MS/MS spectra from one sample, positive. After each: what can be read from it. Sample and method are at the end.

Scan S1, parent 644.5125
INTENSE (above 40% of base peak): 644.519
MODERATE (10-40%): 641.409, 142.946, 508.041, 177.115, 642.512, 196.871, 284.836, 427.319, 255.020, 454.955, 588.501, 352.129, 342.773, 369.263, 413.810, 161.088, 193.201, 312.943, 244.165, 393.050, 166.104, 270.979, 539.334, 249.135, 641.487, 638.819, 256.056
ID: hexosylceramide; HexCer 30:1;O2; C36H69NO8; [M+H]+. Eluted at 669 s.
Assigned peaks: 369.263 C21H37O5+

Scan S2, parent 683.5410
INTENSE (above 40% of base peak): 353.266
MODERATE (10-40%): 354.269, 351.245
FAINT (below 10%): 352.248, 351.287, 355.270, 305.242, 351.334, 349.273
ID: Composition C38H76NaO8+; not identified further. (p = 0.95). Eluted at 509 s.
Assigned peaks: 353.266 C19H38NaO4+

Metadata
Sample origin: Mus musculus
Acquired on: maXis
This injection: material: duodenum tissue; extract: methanol-water (7:3); genotype: germ free; method: C18 reverse phase, ESI positive, maXis impact HD
Study: GF vs. SPF Mouse Duodenum
Keywords: duodenum, bile acid, mice
